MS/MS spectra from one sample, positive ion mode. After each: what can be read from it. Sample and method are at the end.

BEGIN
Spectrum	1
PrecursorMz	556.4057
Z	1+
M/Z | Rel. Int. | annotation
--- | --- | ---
59.0496 | 100 | C3H7O+
117.0910 | 37 | C6H13O2+
115.0755 | 29 | C6H11O2+
175.1333 | 12 | C9H19O3+
57.0339 | 9 | C3H5O+
91.9301 | 5 | 
91.9251 | 5 | 
386.7372 | 3 | 
142.9391 | 3 | 
337.0031 | 3 | 
END
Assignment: C27H58NO10+; most likely C27H54O10 as [M+NH4]+. No structure assigned. Class: Organooxygen compounds. Estimated probability 0.94. RT 264 s.
Structure candidates for C27H54O10 [M+NH4]+, most likely first: CC(O)COC(C)COC(C)COC(C)COC(C)COC(C)COC(C)COC(C)COCC1CO1 (in silico) 0.11 | CC(CO)OCC(C)OCC(C)OCC(C)OCC(C)OCC(C)OCC(C)OCC(C)OCC1CO1 (in silico) 0.03 | something else 0.86

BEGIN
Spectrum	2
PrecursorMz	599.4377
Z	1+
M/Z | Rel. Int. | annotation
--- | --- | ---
59.0496 | 100 | C3H7O+
117.0910 | 36 | C6H13O2+
175.1328 | 10 | C9H19O3+
57.0341 | 7 | C3H5O+
END
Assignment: Putatively PPG (10) (C30H62O11, [M+H]+): CC(O)COC(C)COC(C)COC(C)COC(C)COC(C)COC(C)COC(C)COC(C)COC(C)CO. Class: Organic oxygen compounds / Organooxygen compounds. RT 269 s.

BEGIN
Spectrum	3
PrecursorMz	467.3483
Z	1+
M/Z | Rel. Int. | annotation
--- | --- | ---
414.3011 | 100 | C26H40NO3+ (loss of 2 H2O + NH3)
76.0398 | 24 | C2H6NO2+
415.3035 | 21 | 
321.2571 | 13 | C24H33+
339.2701 | 10 | 
201.1631 | 10 | C15H21+
432.3121 | 10 | C26H42NO4+ (loss of H2O + NH3)
167.0856 | 8 | C13H11+
460.3410 | 6 | 
158.0813 | 6 | C7H12NO3+
161.1324 | 6 | C12H17+
376.8989 | 5 | 
269.2517 | 5 | 
215.1812 | 5 | 
70.0837 | 5 | 
86.0904 | 4 | 
END
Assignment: Glycoursodeoxycholic acid, CC(CCC(=O)NCC(=O)O)C1CCC2C3C(O)CC4CC(O)CCC4(C)C3CCC12C or a close isomer (C26H43NO5, [M+NH4]+). Class: Steroids and steroid derivatives. Estimated probability 0.91. RT 270 s.
Structure candidates for C26H43NO5 [M+NH4]+, most likely first: Glycohyodeoxycholic acid, CC(CCC(=O)NCC(=O)O)C1CCC2C3CC(O)C4CC(O)CCC4(C)C3CCC12C 0.10 | Glycoursodeoxycholic acid, CC(CCC(=O)NCC(=O)O)C1CCC2C3C(O)CC4CC(O)CCC4(C)C3CCC12C 0.09 | glycodeoxycholic acid, CC(CCC(=O)NCC(=O)O)C1CCC2C3CCC4CC(O)CCC4(C)C3CC(O)C12C 0.07 | something else 0.74

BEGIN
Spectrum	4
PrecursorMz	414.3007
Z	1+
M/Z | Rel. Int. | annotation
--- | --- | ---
414.3016 | 100 | precursor
76.0395 | 90 | C2H6NO2+
339.2694 | 66 | C24H35O+ (loss of C2H5NO2)
201.1637 | 47 | C15H21+
215.1796 | 42 | C16H23+
158.0808 | 39 | C7H12NO3+
321.2575 | 37 | C24H33+ (loss of C2H7NO3)
147.1167 | 36 | C11H15+
175.1480 | 34 | C13H19+
161.1328 | 29 | C12H17+
107.0857 | 29 | C8H11+
189.1640 | 25 | C14H21+
95.0857 | 24 | C7H11+
135.1171 | 23 | C10H15+
133.1013 | 14 | C10H13+
81.0699 | 13 | C6H9+
159.1170 | 13 | C12H15+
149.1328 | 13 | C11H17+
145.1011 | 12 | C11H13+
121.1014 | 12 | C9H13+
163.1485 | 11 | C12H19+
177.1277 | 10 | C12H17O+
93.0700 | 9 | C7H9+
131.0856 | 9 | C10H11+
211.1488 | 9 | C16H19+
163.1120 | 9 | C11H15O+
109.1012 | 9 | C8H13+
89.0598 | 8 | 
243.2100 | 8 | C18H27+
85.0648 | 8 | C5H9O+
239.1805 | 8 | C18H23+
187.1474 | 8 | C14H19+
229.1572 | 8 | 
105.0697 | 8 | C8H9+
295.2434 | 7 | C22H31+
171.8732 | 7 | 
END
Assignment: The ion is C26H40NO3+. Class: Steroids and steroid derivatives. Possibly formed in the source. Estimated probability 1.00. RT 271 s.

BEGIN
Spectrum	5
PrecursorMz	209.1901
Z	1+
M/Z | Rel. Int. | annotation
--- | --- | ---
209.1900 | 100 | precursor
153.1275 | 78 | C10H17O+ (loss of C4H8)
125.0962 | 45 | C8H13O+ (loss of C6H12)
135.1168 | 36 | C10H15+ (loss of C4H10O)
95.0856 | 36 | C7H11+
83.0857 | 24 | C6H11+
84.9598 | 24 | 
109.1011 | 20 | C8H13+
150.0665 | 19 | 
107.0855 | 18 | C8H11+
57.0704 | 17 | C4H9+
85.1013 | 15 | C6H13+
167.1430 | 13 | C11H19O+ (loss of C3H6)
121.1014 | 11 | C9H13+ (loss of C5H12O)
111.0805 | 11 | C7H11O+ (loss of C7H14)
168.0767 | 10 | 
143.9971 | 10 | 
97.0648 | 8 | C6H9O+
191.1798 | 8 | C14H23+ (loss of H2O)
69.0701 | 8 | C5H9+
93.0700 | 7 | C7H9+
102.9703 | 7 | 
83.0492 | 5 | C5H7O+
85.0648 | 5 | C5H9O+
81.0699 | 5 | C6H9+
59.0496 | 5 | C3H7O+
151.1481 | 4 | C11H19+ (loss of C3H6O)
139.1119 | 4 | C9H15O+ (loss of C5H10)
149.1325 | 4 | C11H17+ (loss of C3H8O)
55.0548 | 4 | C4H7+
154.1307 | 4 | 
97.1015 | 3 | C7H13+
120.9810 | 3 | 
END
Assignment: The ion is C14H25O+. Estimated probability 1.00. RT 273 s.
Structure candidates for C14H26O2 [M+H-H2O]+, most likely first: 2,4,7,9-Tetramethyl-5-decyne-4,7-diol, CC(C)CC(C)(O)C#CC(C)(O)CC(C)C 0.30 | something else 0.70

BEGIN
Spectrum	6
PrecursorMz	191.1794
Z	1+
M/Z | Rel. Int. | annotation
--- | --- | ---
135.1169 | 100 | C10H15+ (loss of C4H8)
121.1012 | 31 | C9H13+ (loss of C5H10)
191.1796 | 26 | precursor
107.0856 | 25 | C8H11+ (loss of C6H12)
83.0857 | 19 | C6H11+
119.0857 | 13 | C9H11+ (loss of C5H12)
93.0701 | 10 | C7H9+ (loss of C7H14)
149.1329 | 10 | C11H17+ (loss of C3H6)
69.0701 | 8 | C5H9+
167.9769 | 8 | 
136.1207 | 6 | 
139.9822 | 5 | 
105.0699 | 5 | C8H9+ (loss of C6H14)
109.1011 | 5 | C8H13+ (loss of C6H10)
55.0548 | 5 | C4H7+
105.9630 | 4 | 
128.0194 | 4 | 
91.0544 | 4 | C7H7+
116.9662 | 4 | 
95.0856 | 4 | 
133.0651 | 3 | 
END
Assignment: The ion is C14H23+. Estimated probability 1.00. RT 275 s.

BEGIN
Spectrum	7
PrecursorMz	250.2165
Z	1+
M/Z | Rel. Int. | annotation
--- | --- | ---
208.2061 | 100 | C14H26N+ (loss of C2H2O)
250.2161 | 34 | precursor
135.1169 | 34 | C10H15+
191.1795 | 25 | C14H23+ (loss of C2H5NO)
138.0913 | 16 | C8H12NO+
107.0854 | 16 | C8H11+
152.1434 | 13 | C10H18N+ (loss of C6H10O)
209.1902 | 10 | C14H25O+ (loss of C2H3N)
121.1010 | 10 | C9H13+
83.0857 | 9 | C6H11+
93.0698 | 9 | C7H9+
209.2097 | 8 | 
149.1318 | 5 | C11H17+
110.0963 | 3 | 
124.1123 | 3 | 
95.0855 | 3 | 
109.1010 | 3 | 
153.1281 | 3 | 
166.1593 | 3 | 
END
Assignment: The ion is C16H28NO+. Estimated probability 0.99. RT 275 s.

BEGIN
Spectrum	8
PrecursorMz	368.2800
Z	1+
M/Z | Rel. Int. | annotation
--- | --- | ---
85.0285 | 100 | C4H5O2+
368.2795 | 44 | precursor
60.0813 | 17 | C3H10N+
81.0701 | 5 | C6H9+
147.1166 | 4 | 
123.1169 | 4 | 
163.1483 | 3 | 
END
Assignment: The ion is C21H38NO4+. Estimated probability 1.00. RT 278 s.

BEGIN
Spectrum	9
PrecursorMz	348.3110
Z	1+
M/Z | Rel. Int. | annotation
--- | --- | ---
348.3109 | 100 | precursor
256.2631 | 28 | C16H34NO+ (loss of C3H8O3)
300.2898 | 12 | C18H38NO2+ (loss of CH4O2)
88.0758 | 6 | C4H10NO+
281.1060 | 6 | 
299.1166 | 3 | 
86.0600 | 3 | C4H8NO+
166.1070 | 3 | C6H16NO4+
257.2677 | 2 | 
58.0655 | 2 | C3H8N+
297.7448 | 2 | 
316.7139 | 2 | 
94.0322 | 2 | 
249.2848 | 2 | 
68.0465 | 1 | 
115.1558 | 1 | 
138.1480 | 1 | 
51.0231 | 1 | C4H3+
END
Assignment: The ion is C19H42NO4+. Estimated probability 0.98. RT 278 s.

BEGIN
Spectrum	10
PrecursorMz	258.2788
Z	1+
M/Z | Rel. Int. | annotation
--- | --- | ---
240.2687 | 100 | C16H34N+ (loss of H2O)
258.2793 | 84 | precursor
83.0858 | 35 | C6H11+
69.0703 | 35 | C5H9+
97.1012 | 31 | C7H13+
57.0704 | 12 | C4H9+
55.0546 | 11 | C4H7+
140.0685 | 10 | 
71.0858 | 8 | C5H11+
125.1329 | 6 | C9H17+
60.0330 | 5 | 
END
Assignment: C16H36NO+; most likely C16H35NO as [M+H]+. No structure assigned. Estimated probability 0.97. RT 280 s.
Structure candidates for C16H35NO [M+H]+, most likely first: 1-aminohexadecan-2-ol, CCCCCCCCCCCCCCC(O)CN 0.13 | CCCCCCCCCCCCC(O)CCCN (in silico) 0.03 | something else 0.84

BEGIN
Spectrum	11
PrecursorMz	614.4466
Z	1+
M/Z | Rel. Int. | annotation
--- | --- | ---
59.0496 | 100 | C3H7O+
115.0752 | 62 | C6H11O2+
117.0909 | 41 | C6H13O2+
89.0597 | 12 | C4H9O2+
97.0653 | 9 | C6H9O+
501.2326 | 7 | 
175.1331 | 7 | C9H19O3+
96.0011 | 6 | 
177.0970 | 6 | 
162.8825 | 6 | 
END
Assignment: C30H64NO11+; most likely C30H60O11 as [M+NH4]+. No structure assigned. Estimated probability 0.94. RT 280 s.
Structure candidates for C30H60O11 [M+NH4]+, most likely first: CC(O)COC(C)COC(C)COC(C)COC(C)COC(C)COC(C)COC(C)COC(C)COCC1CO1 (in silico) 0.16 | CC(CO)OCC(C)OCC(C)OCC(C)OCC(C)OCC(C)OCC(C)OCC(C)OCC(C)OCC1CO1 (in silico) 0.06 | something else 0.78

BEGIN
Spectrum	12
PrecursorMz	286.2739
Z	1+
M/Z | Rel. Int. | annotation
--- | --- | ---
268.2632 | 100 | C17H34NO+ (loss of H2O)
286.2739 | 37 | precursor
100.0757 | 18 | C5H10NO+
269.2650 | 9 | 
86.0601 | 9 | C4H8NO+
END
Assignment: C17H36NO2+; most likely C17H35NO2 as [M+H]+. No structure assigned. Estimated probability 0.89. RT 280 s.

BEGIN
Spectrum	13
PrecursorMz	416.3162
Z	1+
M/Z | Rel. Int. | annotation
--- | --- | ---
76.0396 | 100 | C2H6NO2+
416.3162 | 29 | precursor
323.2735 | 28 | C24H35+ (loss of C2H7NO3)
341.2855 | 13 | C24H37O+ (loss of C2H5NO2)
81.0702 | 12 | C6H9+
213.1647 | 11 | C16H21+
109.1015 | 11 | C8H13+
85.0647 | 9 | C5H9O+
89.0596 | 9 | 
135.1170 | 8 | C10H15+
189.1640 | 8 | C14H21+
133.1009 | 8 | C10H13+
119.0860 | 7 | C9H11+
161.1327 | 7 | C12H17+
187.1472 | 6 | 
74.9786 | 6 | 
114.0109 | 6 | 
END
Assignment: The ion is C26H42NO3+. Class: Steroids and steroid derivatives. Estimated probability 1.00. RT 281 s.

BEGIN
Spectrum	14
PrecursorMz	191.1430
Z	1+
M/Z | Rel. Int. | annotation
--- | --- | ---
135.1169 | 100 | C10H15+ (loss of C3H4O)
135.0806 | 48 | C9H11O+ (loss of C4H8)
167.9768 | 31 | 
149.0957 | 28 | C10H13O+ (loss of C3H6)
107.0854 | 25 | C8H11+ (loss of C5H8O)
121.1013 | 24 | C9H13+ (loss of C4H6O)
139.9822 | 23 | 
105.9630 | 22 | 
107.0494 | 22 | C7H7O+ (loss of C6H12)
83.0857 | 16 | C6H11+
119.0858 | 15 | C9H11+ (loss of C4H8O)
93.0699 | 15 | C7H9+ (loss of C6H10O)
149.1327 | 14 | C11H17+ (loss of C2H2O)
116.9665 | 11 | 
91.9259 | 9 | 
91.0544 | 7 | C7H7+
121.0648 | 7 | C8H9O+ (loss of C5H10)
69.0701 | 6 | C5H9+
128.0191 | 6 | 
126.9722 | 5 | 
168.0249 | 5 | 
55.0549 | 5 | C4H7+
91.9309 | 5 | 
105.0700 | 5 | C8H9+ (loss of C5H10O)
167.9635 | 5 | 
149.0843 | 5 | 
191.1436 | 4 | precursor
140.0303 | 4 | 
144.9819 | 4 | 
133.0644 | 4 | 
136.1204 | 4 | 
149.9527 | 3 | 
107.0605 | 3 | 
END
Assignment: The ion is C13H19O+. Estimated probability 0.96. RT 281 s.

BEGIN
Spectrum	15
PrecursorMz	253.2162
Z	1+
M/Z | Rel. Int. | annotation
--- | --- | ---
141.0910 | 100 | C8H13O2+
197.1538 | 30 | C12H21O2+ (loss of C4H8)
127.0754 | 23 | C7H11O2+
253.2162 | 20 | precursor
113.0599 | 17 | C6H9O2+
83.0858 | 12 | C6H11+
191.1795 | 12 | C14H23+ (loss of C2H6O2)
135.1170 | 11 | C10H15+
69.0704 | 10 | C5H9+
95.0857 | 6 | C7H11+
81.0702 | 6 | C6H9+
87.0441 | 6 | C4H7O2+
107.0857 | 5 | C8H11+
93.0702 | 4 | C7H9+
59.0496 | 4 | 
169.1216 | 4 | 
91.9260 | 4 | 
57.0703 | 4 | 
109.1014 | 4 | 
142.0945 | 3 | 
73.0289 | 3 | 
153.1277 | 3 | 
121.1014 | 3 | 
END
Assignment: The ion is C16H29O2+. Estimated probability 0.99. RT 282 s.

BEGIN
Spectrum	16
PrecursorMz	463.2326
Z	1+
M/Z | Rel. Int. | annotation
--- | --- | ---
191.1068 | 100 | C12H15O2+
205.1221 | 83 | C13H17O2+
141.0182 | 77 | C6H5O4+
287.2003 | 60 | C19H27O2+
217.1232 | 26 | C14H17O2+
85.0286 | 24 | C4H5O2+
165.0908 | 21 | C10H13O2+
245.1539 | 13 | C16H21O2+
91.9291 | 10 | 
274.1625 | 7 | 
206.1270 | 7 | 
131.0339 | 6 | C5H7O4+
149.0597 | 6 | C9H9O2+
432.9749 | 6 | 
284.7780 | 6 | 
END
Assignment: The ion is C25H35O8+. Estimated probability 0.98. RT 283 s.

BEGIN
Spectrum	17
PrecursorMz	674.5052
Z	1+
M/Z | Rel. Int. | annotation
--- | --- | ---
59.0496 | 100 | C3H7O+
117.0910 | 35 | C6H13O2+
175.1326 | 13 | C9H19O3+
57.0340 | 10 | C3H5O+
115.0754 | 5 | C6H11O2+
447.3478 | 4 | 
233.1751 | 4 | C12H25O4+
99.0807 | 3 | 
89.0600 | 3 | 
END
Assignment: [M+NH4]+ of C33H68O12: PPG (11), CC(O)COC(C)COC(C)COC(C)COC(C)COC(C)COC(C)COC(C)COC(C)COC(C)COC(C)CO. Class: Organooxygen compounds. Estimated probability 0.94. RT 285 s.
Structure candidates for C33H68O12 [M+NH4]+, most likely first: PPG (11), CC(O)COC(C)COC(C)COC(C)COC(C)COC(C)COC(C)COC(C)COC(C)COC(C)COC(C)CO 0.94 | something else 0.06

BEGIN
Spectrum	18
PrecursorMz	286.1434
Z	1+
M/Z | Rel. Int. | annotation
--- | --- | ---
201.0547 | 100 | C12H9O3+ from *C(=O)C=CC=Cc1ccc2c(c1)OCO2
286.1433 | 60 | precursor
135.0440 | 20 | C8H7O2+
112.0758 | 6 | C6H10NO+ from *C(=O)N1CCCCC1
202.0583 | 6 | 
171.0442 | 6 | C11H7O2+
143.0495 | 6 | C10H7O+
115.0542 | 4 | C9H7+
173.0597 | 4 | C11H9O2+ from *C=CC=Cc1ccc2c(c1)OCO2
84.0809 | 3 | C5H10N+ tetrahydropyridinium (piperidine type)
END
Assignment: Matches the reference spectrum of Piperine. Formula C17H19NO3, ion [M+H]+, structure O=C(C=CC=Cc1ccc2c(c1)OCO2)N1CCCCC1. (Alkaloids and derivatives). RT 289 s.

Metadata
Sample origin: Homo sapiens
MS platform: Q Exactive
Preparation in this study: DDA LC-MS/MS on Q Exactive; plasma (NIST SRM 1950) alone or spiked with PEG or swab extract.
Method: DDA, Q Exactive
Material: plasma (NIST SRM 1950)
Treatment: spiked with polyethylene glycol
Data set: KendrickMassFilter EvaluationDataset PUBLIC
